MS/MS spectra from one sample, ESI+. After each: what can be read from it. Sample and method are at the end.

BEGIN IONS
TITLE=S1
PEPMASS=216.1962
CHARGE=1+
69.0709 19 C5H9+
71.0502 3
73.0658 6 C4H9O+
87.0449 4
101.0240 24
101.0604 10 C5H9O2+
115.0394 3
115.0758 7 C6H11O2+
117.0551 4
129.0551 17
145.0497 4
170.1905 100 C11H24N+ loss of CH2O2
171.1940 13
216.1958 4 C12H26NO2+ precursor
END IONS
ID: Ion C12H26NO2+, likely [M+H]+ of C12H25NO2; structure open. (p = 1.00). RT = 6.7 min

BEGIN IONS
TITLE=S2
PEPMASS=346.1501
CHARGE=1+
73.0658 27 C4H9O+
101.0606 14 C5H9O2+
111.0446 69 C6H7O2+
113.0602 100 C6H9O2+
115.0758 31 C6H11O2+
129.0551 56 C6H9O3+
131.0707 10 C6H11O3+
143.0706 21
171.0655 43 C8H11O4+
181.0842 10
185.0421 9
201.0762 59 C9H13O5+
283.1173 10 C14H19O6+ loss of CH5NO2
311.1126 10 C15H19O7+ loss of H2O + NH3
END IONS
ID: Formula only (level 4): ion C15H24NO8+; adduct uncertain. RT = 5.9 min

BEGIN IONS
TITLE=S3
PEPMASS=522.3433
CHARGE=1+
132.0660 93 C5H10NO3+
150.0762 14
209.1330 22 C16H17+
227.1432 22 C16H19O+
319.2422 52
320.2457 14
335.2371 15
337.2527 100
338.2559 27
468.3110 99 C29H42NO4+ loss of 3 H2O
469.3138 35
486.3214 58 C29H44NO5+ loss of 2 H2O
487.3241 21
504.3314 26
END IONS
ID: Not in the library, but it fragments like Val-CA (CC(C)C(NC(=O)CCC(C)C1CCC2C3C(O)CC4CC(O)CCC4(C)C3CC(O)C12C)C(=O)O) offset by +13.9793 = +O -H2. 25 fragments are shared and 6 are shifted. That gives C29H47NO7 ([M+H]+). Most simply CH2 oxidized to a carbonyl, position undetermined. The scaffold is a hypothesis. RT = 6.7 min

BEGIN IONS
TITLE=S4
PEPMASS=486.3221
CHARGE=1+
73.0658 19 C4H9O+
101.0604 23 C5H9O2+
105.0708 18 C8H9+
107.0499 18 C7H7O+
115.0759 48 C6H11O2+
132.0659 100 C5H10NO3+
143.0704 20
209.1333 23 C16H17+
227.1428 20 C16H19O+
319.2424 48 C24H31+
337.2527 91 C24H33O+
338.2565 27
468.3113 64 C29H42NO4+ loss of H2O
469.3170 25
END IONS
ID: Ion formula probably C29H44NO5+. (p = 0.76) May be an in-source fragment of S3. RT = 6.7 min

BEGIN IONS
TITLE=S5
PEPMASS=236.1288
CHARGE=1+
71.0502 10 C4H7O+ (piece *C(=O)CCC)
105.0339 3
107.0498 2
120.0813 100 C8H10N+ phenylalanine immonium
121.0846 9
147.0331 3
149.0599 3 C9H9O2+ (piece *C(Cc1ccccc1)C(=O)O)
166.0865 71 C9H12NO2+ (piece *NC(Cc1ccccc1)C(=O)O)
167.0899 8
181.1225 2
190.1230 2 C12H16NO+ loss of CH2O2
END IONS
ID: [M+H]+ of Phe-C4:0 (C13H17NO3); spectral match. CCCC(=O)NC(Cc1ccccc1)C(=O)O Isomers are not excluded. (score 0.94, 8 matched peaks). RT = 6.1 min

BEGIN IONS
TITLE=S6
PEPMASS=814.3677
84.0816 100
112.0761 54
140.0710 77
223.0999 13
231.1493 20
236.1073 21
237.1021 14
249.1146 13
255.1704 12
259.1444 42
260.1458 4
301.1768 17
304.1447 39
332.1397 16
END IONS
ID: No confident match or formula. RT = 6.0 min

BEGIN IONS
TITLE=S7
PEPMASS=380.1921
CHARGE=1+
73.0658 49 C4H9O+
85.0292 31 C4H5O2+
101.0604 39 C5H9O2+
115.0758 57 C6H11O2+
117.0551 31 C5H9O3+
131.0346 21 C5H7O4+
143.0706 100
144.0742 10
157.0862 13 C8H13O3+
187.0604 10 C8H11O5+
203.0919 9 C9H15O5+
227.0526 10
345.1542 52 C16H25O8+ loss of H2O + NH3
346.1583 11
END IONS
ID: Ion C16H30NO9+, likely [M+NH4]+ of C16H26O9; structure open. (p = 0.90). RT = 6.5 min

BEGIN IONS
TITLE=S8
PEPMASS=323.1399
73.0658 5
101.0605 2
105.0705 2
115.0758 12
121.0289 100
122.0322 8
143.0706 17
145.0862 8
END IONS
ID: Not annotated. RT = 6.4 min

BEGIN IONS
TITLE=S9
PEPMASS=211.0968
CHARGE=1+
69.0345 3
70.0662 3
73.0658 2
83.0500 100 C5H7O+
84.0533 5
86.0972 7
111.0446 3
113.0237 2
125.0602 4 C7H9O2+ loss of C4H6O2
165.0912 9 C10H13O2+ loss of CH2O2
211.0967 61 C11H15O4+ precursor
END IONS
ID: Composition C11H15O4+; not identified further. (p = 0.99). RT = 6.1 min

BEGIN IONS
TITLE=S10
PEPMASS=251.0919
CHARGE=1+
73.0658 32 C4H9O+
105.0706 41 C8H9+
107.0498 17 C7H7O+
107.0862 18 C8H11+
113.9642 20
115.0759 23 C6H11O2+
121.0289 100 C7H5O2+
127.0759 51 C7H11O2+
131.0708 30 C6H11O3+
143.0707 78
151.0392 39 C8H7O3+
161.1327 29
205.0863 47 C12H13O3+ loss of CH2O2
233.0811 25 C13H13O4+ loss of H2O
END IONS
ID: Ion C13H15O5+, likely [M+H]+ of C13H14O5; structure open. (p = 0.86). RT = 6.2 min

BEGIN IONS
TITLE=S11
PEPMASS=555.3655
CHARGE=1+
101.0606 31 C5H9O2+
115.0757 45 C6H11O2+
132.0660 15 C5H10NO3+
143.0706 17
255.1219 18
325.1270 19
335.2367 32
466.2968 19 C29H40NO4+ loss of H11NO4
484.3068 56 C29H42NO5+ loss of H9NO3
485.3100 24
502.3164 100 C29H44NO6+ loss of 2 H2O + NH3
503.3196 34
520.3269 60 C29H46NO7+ loss of H2O + NH3
521.3299 21
END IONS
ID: Ion C29H51N2O8+, likely [M+NH4]+ of C29H47NO8; structure open. (p = 0.92). RT = 6.0 min.
Structure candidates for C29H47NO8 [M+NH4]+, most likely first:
CC(CCC(=O)NCC(=O)OCC(O)CO)C1CCC2C3C(=O)CC4CC(O)CCC4(C)C3CC(O)C12C (in silico) 16%
other 84%

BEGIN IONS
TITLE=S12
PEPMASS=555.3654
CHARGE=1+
132.0659 27 C5H10NO3+
150.0763 9 C5H12NO4+
317.2268 20
335.2369 88
336.2406 23
353.2472 15 C19H33N2O4+
466.2953 100 C29H40NO4+ loss of H11NO4
467.2987 33
484.3058 98 C29H42NO5+ loss of H9NO3
485.3093 34
502.3165 51 C29H44NO6+ loss of 2 H2O + NH3
503.3200 19
520.3271 24 C29H46NO7+ loss of H2O + NH3
521.3306 9
END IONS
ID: Ion C29H51N2O8+, likely [M+NH4]+ of C29H47NO8; structure open. (p = 0.94). RT = 6.6 min.
Structure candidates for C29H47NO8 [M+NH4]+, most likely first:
CC(CCC(=O)NCC(=O)OCC(O)CO)C1CCC2C3C(=O)CC4CC(O)CCC4(C)C3CC(O)C12C (in silico) 16%
other 84%

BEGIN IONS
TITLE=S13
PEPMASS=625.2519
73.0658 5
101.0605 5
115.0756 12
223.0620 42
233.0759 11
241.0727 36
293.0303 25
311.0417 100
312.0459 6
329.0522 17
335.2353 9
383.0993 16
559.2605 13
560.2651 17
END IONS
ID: Unknown. RT = 6.3 min

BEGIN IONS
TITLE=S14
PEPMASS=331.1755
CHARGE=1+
55.0554 10 C4H7+
71.0502 34 C4H7O+
73.0658 43 C4H9O+
89.0606 8 C4H9O2+
97.1018 8 C7H13+
99.0447 8 C5H7O2+
101.0605 17 C5H9O2+
115.0758 100 C6H11O2+
117.0550 8 C5H9O3+
143.0706 24
143.1070 34 C8H15O2+
145.0498 8 C6H9O4+
164.0832 8
171.0653 10 C8H11O4+
END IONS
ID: Formula only (level 4): C16H26O7, [M+H]+. RT = 6.5 min

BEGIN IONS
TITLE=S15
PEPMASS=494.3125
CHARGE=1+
101.0604 13 C5H9O2+
106.0506 56 C3H8NO3+
107.0497 36 C7H7O+
115.0758 15 C6H11O2+
121.0653 39 C8H9O+
143.0706 11
227.1432 19 C16H19O+
317.2267 35 C24H29+
318.2299 9
335.2372 100 C24H31O+
336.2409 30
353.2472 24 C24H33O2+
440.2798 21 C27H38NO4+ loss of 3 H2O
458.2911 19 C27H40NO5+ loss of 2 H2O
END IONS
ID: Ion C27H44NO7+, likely [M+H]+ of C27H43NO7; structure open. (p = 0.97). RT = 6.7 min

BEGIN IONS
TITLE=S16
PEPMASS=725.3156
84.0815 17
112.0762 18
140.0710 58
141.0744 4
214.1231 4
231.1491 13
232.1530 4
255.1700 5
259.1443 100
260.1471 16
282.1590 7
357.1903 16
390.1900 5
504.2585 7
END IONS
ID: No confident match or formula. RT = 5.9 min

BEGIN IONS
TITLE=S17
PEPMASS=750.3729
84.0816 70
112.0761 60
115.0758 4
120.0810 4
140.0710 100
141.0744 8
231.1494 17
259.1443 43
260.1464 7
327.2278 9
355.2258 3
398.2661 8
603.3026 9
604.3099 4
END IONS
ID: Unknown. RT = 6.6 min

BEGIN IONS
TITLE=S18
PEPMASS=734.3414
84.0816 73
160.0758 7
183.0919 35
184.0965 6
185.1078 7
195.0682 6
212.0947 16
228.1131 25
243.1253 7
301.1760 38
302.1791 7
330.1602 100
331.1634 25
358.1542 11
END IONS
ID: No annotation. RT = 6.5 min

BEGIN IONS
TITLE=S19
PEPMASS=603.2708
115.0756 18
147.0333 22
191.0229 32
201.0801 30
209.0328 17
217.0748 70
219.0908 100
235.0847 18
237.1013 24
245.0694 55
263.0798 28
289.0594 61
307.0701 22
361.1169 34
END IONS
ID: Unknown. RT = 6.2 min

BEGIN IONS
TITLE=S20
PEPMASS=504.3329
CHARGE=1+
115.0758 26
132.0659 97 C5H10NO3+
134.0276 32
150.0763 17
209.1331 25 C16H17+
227.1441 23 C16H19O+
232.1181 21
319.2420 50
337.2526 100 C24H33O+
338.2559 31
468.3111 78 C29H42NO4+ loss of 2 H2O
469.3153 27
486.3214 57 C29H44NO5+ loss of H2O
487.3243 18
END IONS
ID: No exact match. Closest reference: Ser-CA, CC(CCC(=O)NC(CO)C(=O)O)C1CCC2C3C(O)CC4CC(O)CCC4(C)C3CC(O)C12C ([M+H-H2O]+ 478.3163), shifted by +26.0157 (+C2H2). 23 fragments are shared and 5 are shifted. Ion formula C29H46NO6+. The formula is firmer than the structure. RT = 6.7 min

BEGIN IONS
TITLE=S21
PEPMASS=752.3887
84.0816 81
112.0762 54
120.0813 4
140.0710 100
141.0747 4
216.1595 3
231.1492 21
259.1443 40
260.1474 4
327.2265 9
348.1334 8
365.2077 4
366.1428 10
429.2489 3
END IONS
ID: No annotation. RT = 6.0 min

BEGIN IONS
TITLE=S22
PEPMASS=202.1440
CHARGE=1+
57.0710 9 C4H9+
73.0658 19 C4H9O+
85.0656 6 C5H9O+
86.0972 10 C5H12N+
101.0240 24 C4H5O3+
101.0604 12 C5H9O2+
111.0445 11 C6H7O2+ loss of C4H13NO
114.1281 100 C7H16N+ loss of C3H4O3
115.1315 8
128.1075 11 C7H14NO+ loss of C3H6O2
129.0551 23 C6H9O3+ loss of C4H11N
141.0912 9 C8H13O2+ loss of C2H7NO
156.1384 19 C9H18NO+ loss of CH2O2
160.1333 28 C8H18NO2+ loss of C2H2O
END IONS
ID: Ion C10H20NO3+, likely [M+H]+ of C10H19NO3; structure open. (p = 1.00). RT = 6.4 min.
Structure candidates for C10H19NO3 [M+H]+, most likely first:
N-Acetylaminooctanoic acid, CCCCCCC(NC(C)=O)C(=O)O 16%
other 84%

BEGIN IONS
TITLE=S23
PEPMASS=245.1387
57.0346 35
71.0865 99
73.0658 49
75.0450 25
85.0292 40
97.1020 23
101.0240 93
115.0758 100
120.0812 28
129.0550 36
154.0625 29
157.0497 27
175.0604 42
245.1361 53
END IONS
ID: Unassigned. RT = 6.5 min

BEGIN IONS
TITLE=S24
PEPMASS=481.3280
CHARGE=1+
89.0428 14
135.0808 23 C9H11O+
227.0833 69 C13H11N2O2+
227.1431 12 C16H19O+
317.2266 20 C24H29+
335.2370 100 C24H31O+
336.2405 30
353.2472 23
410.2690 47 C26H36NO3+ loss of H9NO3
411.2722 15
428.2794 60 C26H38NO4+ loss of 2 H2O + NH3
429.2826 17
446.2898 40 C26H40NO5+ loss of H2O + NH3
447.2926 13
END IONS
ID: Ion C26H45N2O6+, likely [M+NH4]+ of C26H41NO6; structure open. (p = 0.99). RT = 6.4 min.
Structure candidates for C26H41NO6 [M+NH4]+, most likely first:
7-oxo-glycodeoxycholate, CC(CCC(=O)NCC(=O)O)C1CCC2C3C(=O)CC4CC(O)CCC4(C)C3CC(O)C12C 60%
other 40%

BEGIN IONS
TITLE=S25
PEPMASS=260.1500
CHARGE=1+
73.0658 12 C4H9O+
84.0452 19 C4H6NO+
86.0609 13 C4H8NO+
101.0241 13 C4H5O3+
101.0604 11 C5H9O2+
105.9635 6
111.0445 7 C6H7O2+
115.0758 16 C6H11O2+
120.0812 36 C8H10N+
129.0551 22 C6H9O3+
130.0504 100 C5H8NO3+
172.0605 6 C7H10NO4+ loss of C5H12O
172.1333 12 C9H18NO2+ loss of C3H4O3
218.1390 8 C10H20NO4+ loss of C2H2O
END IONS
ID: Ion C12H22NO5+, likely [M+H]+ of C12H21NO5; structure open. (p = 0.96). RT = 6.2 min

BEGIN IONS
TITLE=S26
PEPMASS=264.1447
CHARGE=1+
57.0346 7 C3H5O+
69.0710 3
73.0658 7 C4H9O+
91.0551 18 C7H7+
101.0605 8 C5H9O2+
105.0707 4
115.0758 20 C6H11O2+
117.0551 100 C5H9O3+
118.0585 5
144.0448 26
145.0493 19 C6H9O4+
187.0968 7 C9H15O4+ loss of C2H7NO2
229.1072 20 C11H17O5+ loss of H2O + NH3
232.0601 3
END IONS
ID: Composition C11H22NO6+; not identified further. (p = 0.95). RT = 6.8 min

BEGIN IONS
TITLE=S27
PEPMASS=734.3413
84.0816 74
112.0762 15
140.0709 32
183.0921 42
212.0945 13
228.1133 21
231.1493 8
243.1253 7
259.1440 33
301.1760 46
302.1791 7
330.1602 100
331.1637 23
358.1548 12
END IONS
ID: No annotation. RT = 6.8 min

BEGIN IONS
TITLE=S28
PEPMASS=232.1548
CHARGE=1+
73.0658 32 C4H9O+
79.0551 8 C6H7+
81.0708 11 C6H9+
86.0972 100 C5H12N+
87.1005 6
97.0655 10 C6H9O+
101.0604 6 C5H9O2+
115.0757 11 C6H11O2+
125.0602 8 C7H9O2+
132.1023 39 C6H14NO2+
133.0287 6
143.0706 72
186.1491 49 C10H20NO2+ loss of CH2O2
187.1526 6
END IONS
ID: Composition C11H22NO4+; not identified further. (p = 1.00). RT = 5.9 min

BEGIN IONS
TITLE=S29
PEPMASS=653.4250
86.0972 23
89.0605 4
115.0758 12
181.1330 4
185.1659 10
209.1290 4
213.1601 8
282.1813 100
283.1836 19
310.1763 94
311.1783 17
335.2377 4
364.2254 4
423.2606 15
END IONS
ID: Unassigned. RT = 6.1 min

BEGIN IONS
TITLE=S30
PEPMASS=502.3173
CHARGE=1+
73.0659 28 C4H9O+
101.0605 31 C5H9O2+
107.0499 46 C7H7O+
115.0760 56 C6H11O2+
117.0553 27 C5H9O3+
132.0659 53 C5H10NO3+
151.0396 27 C8H7O3+
173.0818 28 C8H13O4+
227.1432 29 C16H19O+
317.2263 48
335.2368 100 C24H31O+
336.2405 34
466.2943 27 C29H40NO4+ loss of 2 H2O
484.3047 33 C29H42NO5+ loss of H2O
END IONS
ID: Ion formula probably C29H44NO6+. (p = 0.56). RT = 6.6 min

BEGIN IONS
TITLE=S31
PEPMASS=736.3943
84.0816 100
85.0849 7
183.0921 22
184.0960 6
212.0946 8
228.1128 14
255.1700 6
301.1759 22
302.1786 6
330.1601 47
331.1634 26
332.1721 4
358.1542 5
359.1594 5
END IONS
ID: No annotation. RT = 6.5 min

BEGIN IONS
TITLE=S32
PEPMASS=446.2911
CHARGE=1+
69.0710 19 C5H9+
107.0499 22 C7H7O+
115.0759 14 C6H11O2+
209.1329 13 C16H17+
221.1170 16 C13H17O3+
227.1428 31 C16H19O+
253.1587 19 C18H21O+
255.1019 10
317.2264 36 C24H29+
335.2371 100 C24H31O+
336.2405 28
353.2477 31 C24H33O2+ loss of C2H7NO3
410.2689 21 C26H36NO3+ loss of 2 H2O
428.2794 18 C26H38NO4+ loss of H2O
END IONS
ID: Ion formula probably C26H40NO5+. Another ion of the same compound would help confirm this. (p = 0.68). RT = 6.4 min

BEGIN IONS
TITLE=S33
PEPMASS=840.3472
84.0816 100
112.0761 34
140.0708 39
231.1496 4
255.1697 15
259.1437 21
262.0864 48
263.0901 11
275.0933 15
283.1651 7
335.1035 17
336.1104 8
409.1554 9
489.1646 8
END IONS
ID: Not annotated. RT = 6.3 min

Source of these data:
Organism: Fusarium fujikuroi
Instrument: Q Exactive
Material: culture extract
Medium: high-nitrogen ICI medium (60 mM NH4NO3)
Treatment: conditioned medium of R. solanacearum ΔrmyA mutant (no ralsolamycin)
Study: Fusarium
